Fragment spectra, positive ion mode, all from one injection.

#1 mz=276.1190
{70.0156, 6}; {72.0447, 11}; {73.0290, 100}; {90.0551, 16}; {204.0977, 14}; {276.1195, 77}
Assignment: The ion is C10H18N3O6+. RT = 12.1 min.
Peak formulas, by exact mass: 276.1195 = C10H18N3O6+ precursor; 204.0977 = C7H14N3O4+ (C3H4O2 lost); 90.0551 = C3H8NO2+; 73.0290 = C3H5O2+; 72.0447 = C3H6NO+

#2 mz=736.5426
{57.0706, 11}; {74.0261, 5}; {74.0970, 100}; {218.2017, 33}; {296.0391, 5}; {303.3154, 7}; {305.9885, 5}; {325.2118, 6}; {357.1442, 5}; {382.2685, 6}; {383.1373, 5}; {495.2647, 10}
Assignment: No annotation. RT = 12.0 min

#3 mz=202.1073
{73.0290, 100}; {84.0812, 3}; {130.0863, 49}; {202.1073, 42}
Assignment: The ion is C9H16NO4+. Likely class: Carboxylic acids and derivatives. RT = 12.5 min.
Peak formulas, by exact mass: 202.1073 = C9H16NO4+ precursor; 130.0863 = C6H12NO2+ (C3H4O2 lost); 73.0290 = C3H5O2+

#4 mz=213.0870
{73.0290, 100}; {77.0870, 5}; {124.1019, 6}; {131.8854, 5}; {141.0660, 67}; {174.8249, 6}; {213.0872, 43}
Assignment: Likely formula C9H12N2O4 ([M+H]+, ion C9H13N2O4+). RT = 12.1 min.
Peak formulas, by exact mass: 213.0872 = C9H13N2O4+ precursor; 141.0660 = C6H9N2O2+ (C3H4O2 lost); 73.0290 = C3H5O2+

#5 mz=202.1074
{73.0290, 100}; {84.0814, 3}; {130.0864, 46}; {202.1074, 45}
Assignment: The ion is C9H16NO4+. RT = 12.6 min.
Peak formulas, by exact mass: 202.1074 = C9H16NO4+ precursor; 130.0864 = C6H12NO2+ (C3H4O2 lost); 73.0290 = C3H5O2+

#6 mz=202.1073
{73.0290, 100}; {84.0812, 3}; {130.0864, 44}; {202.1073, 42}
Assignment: The ion is C9H16NO4+. Likely class: Carboxylic acids and derivatives. RT = 12.6 min.
Peak formulas, by exact mass: 202.1073 = C9H16NO4+ precursor; 130.0864 = C6H12NO2+ (C3H4O2 lost); 73.0290 = C3H5O2+

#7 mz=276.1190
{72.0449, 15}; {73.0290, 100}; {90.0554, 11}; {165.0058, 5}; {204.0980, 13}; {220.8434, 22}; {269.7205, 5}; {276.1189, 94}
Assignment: The ion is C10H18N3O6+. RT = 12.4 min.
Peak formulas, by exact mass: 276.1189 = C10H18N3O6+ precursor; 204.0980 = C7H14N3O4+ (C3H4O2 lost); 90.0554 = C3H8NO2+; 73.0290 = C3H5O2+; 72.0449 = C3H6NO+

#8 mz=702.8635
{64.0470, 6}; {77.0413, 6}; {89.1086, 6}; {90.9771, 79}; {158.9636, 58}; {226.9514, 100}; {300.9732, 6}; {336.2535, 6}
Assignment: Not annotated. RT = 12.5 min

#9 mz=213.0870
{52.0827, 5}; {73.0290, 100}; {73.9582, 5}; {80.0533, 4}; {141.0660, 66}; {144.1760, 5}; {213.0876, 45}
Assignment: Likely formula C9H12N2O4 ([M+H]+, ion C9H13N2O4+). RT = 12.5 min.
Peak formulas, by exact mass: 213.0876 = C9H13N2O4+ precursor; 141.0660 = C6H9N2O2+ (C3H4O2 lost); 73.0290 = C3H5O2+

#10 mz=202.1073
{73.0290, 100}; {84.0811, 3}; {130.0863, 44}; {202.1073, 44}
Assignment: The ion is C9H16NO4+. Likely class: Carboxylic acids and derivatives. RT = 12.0 min.
Peak formulas, by exact mass: 202.1073 = C9H16NO4+ precursor; 130.0863 = C6H12NO2+ (C3H4O2 lost); 73.0290 = C3H5O2+

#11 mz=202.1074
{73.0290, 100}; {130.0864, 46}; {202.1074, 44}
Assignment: The ion is C9H16NO4+. RT = 12.4 min.
Peak formulas, by exact mass: 202.1074 = C9H16NO4+ precursor; 130.0864 = C6H12NO2+ (C3H4O2 lost); 73.0290 = C3H5O2+

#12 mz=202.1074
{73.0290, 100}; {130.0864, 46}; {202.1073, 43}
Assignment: The ion is C9H16NO4+. RT = 12.3 min.
Peak formulas, by exact mass: 202.1073 = C9H16NO4+ precursor; 130.0864 = C6H12NO2+ (C3H4O2 lost); 73.0290 = C3H5O2+

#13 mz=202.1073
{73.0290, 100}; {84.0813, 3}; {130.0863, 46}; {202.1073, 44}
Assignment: The ion is C9H16NO4+. RT = 12.1 min.
Peak formulas, by exact mass: 202.1073 = C9H16NO4+ precursor; 130.0863 = C6H12NO2+ (C3H4O2 lost); 73.0290 = C3H5O2+

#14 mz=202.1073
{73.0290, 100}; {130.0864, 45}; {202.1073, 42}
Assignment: The ion is C9H16NO4+. Likely class: Carboxylic acids and derivatives. RT = 12.7 min.
Peak formulas, by exact mass: 202.1073 = C9H16NO4+ precursor; 130.0864 = C6H12NO2+ (C3H4O2 lost); 73.0290 = C3H5O2+

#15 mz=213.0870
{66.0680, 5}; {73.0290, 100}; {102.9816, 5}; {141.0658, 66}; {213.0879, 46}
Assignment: Likely formula C9H12N2O4 ([M+H]+, ion C9H13N2O4+). RT = 12.3 min.
Peak formulas, by exact mass: 213.0879 = C9H13N2O4+ precursor; 141.0658 = C6H9N2O2+ (C3H4O2 lost); 73.0290 = C3H5O2+

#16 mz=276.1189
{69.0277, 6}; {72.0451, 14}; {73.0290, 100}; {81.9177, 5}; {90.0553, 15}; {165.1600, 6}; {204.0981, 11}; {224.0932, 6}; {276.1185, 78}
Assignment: The ion is C10H18N3O6+. RT = 12.2 min.
Peak formulas, by exact mass: 276.1185 = C10H18N3O6+ precursor; 204.0981 = C7H14N3O4+ (C3H4O2 lost); 90.0553 = C3H8NO2+; 73.0290 = C3H5O2+; 72.0451 = C3H6NO+

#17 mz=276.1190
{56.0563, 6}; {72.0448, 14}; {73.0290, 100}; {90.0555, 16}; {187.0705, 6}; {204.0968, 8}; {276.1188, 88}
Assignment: The ion is C10H18N3O6+. RT = 12.0 min.
Peak formulas, by exact mass: 276.1188 = C10H18N3O6+ precursor; 90.0555 = C3H8NO2+; 73.0290 = C3H5O2+; 72.0448 = C3H6NO+

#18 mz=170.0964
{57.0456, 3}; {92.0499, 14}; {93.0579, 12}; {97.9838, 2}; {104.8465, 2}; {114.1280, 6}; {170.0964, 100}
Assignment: The ion is C12H12N+. RT = 12.7 min.
Peak formulas, by exact mass: 170.0964 = C12H12N+ precursor; 93.0579 = C6H7N+•; 92.0499 = C6H6N+ (C6H6 lost)

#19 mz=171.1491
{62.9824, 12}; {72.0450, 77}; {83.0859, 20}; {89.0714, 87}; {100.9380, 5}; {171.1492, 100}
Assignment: Likely formula C9H18N2O ([M+H]+, ion C9H19N2O+). RT = 12.5 min.
Possible structures for C9H18N2O [M+H]+ (probability): 28% 3-Cyclohexyl-1,1-dimethylurea, CN(C)C(=O)NC1CCCCC1; 4% 3-(cyclohexylamino)propanamide, NC(=O)CCNC1CCCCC1; 68% not listed
Peak formulas, by exact mass: 171.1492 = C9H19N2O+ precursor; 89.0714 = C3H9N2O+ (C6H10 lost); 83.0859 = C6H11+ (C3H8N2O lost); 72.0450 = C3H6NO+ (C6H13N lost)

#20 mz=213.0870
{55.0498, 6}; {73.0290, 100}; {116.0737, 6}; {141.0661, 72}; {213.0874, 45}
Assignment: The ion is C9H13N2O4+. RT = 12.2 min.
Peak formulas, by exact mass: 213.0874 = C9H13N2O4+ precursor; 141.0661 = C6H9N2O2+ (C3H4O2 lost); 73.0290 = C3H5O2+

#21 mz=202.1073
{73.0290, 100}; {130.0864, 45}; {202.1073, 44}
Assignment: The ion is C9H16NO4+. Likely class: Carboxylic acids and derivatives. RT = 12.2 min.
Peak formulas, by exact mass: 202.1073 = C9H16NO4+ precursor; 130.0864 = C6H12NO2+ (C3H4O2 lost); 73.0290 = C3H5O2+

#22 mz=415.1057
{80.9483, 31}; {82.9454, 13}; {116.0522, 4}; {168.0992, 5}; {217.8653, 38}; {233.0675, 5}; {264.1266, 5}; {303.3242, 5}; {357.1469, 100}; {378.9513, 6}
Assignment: Not annotated. RT = 12.4 min

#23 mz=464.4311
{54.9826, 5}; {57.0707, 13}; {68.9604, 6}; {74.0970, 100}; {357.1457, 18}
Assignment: No confident match or formula. RT = 12.4 min

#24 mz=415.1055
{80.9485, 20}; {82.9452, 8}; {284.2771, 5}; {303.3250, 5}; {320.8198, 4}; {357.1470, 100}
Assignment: Unassigned. RT = 12.2 min

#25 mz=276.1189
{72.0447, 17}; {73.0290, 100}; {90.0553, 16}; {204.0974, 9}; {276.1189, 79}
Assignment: The ion is C10H18N3O6+. RT = 12.6 min.
Peak formulas, by exact mass: 276.1189 = C10H18N3O6+ precursor; 90.0553 = C3H8NO2+; 73.0290 = C3H5O2+; 72.0447 = C3H6NO+

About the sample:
Source given for the study: environmental samples
Mass spectrometer: Q Exactive
Sample: setting: CTD cast seawater; method: LC-MS/MS positive mode, Q Exactive; material: seawater dissolved organic matter (PPL extract)
Dataset: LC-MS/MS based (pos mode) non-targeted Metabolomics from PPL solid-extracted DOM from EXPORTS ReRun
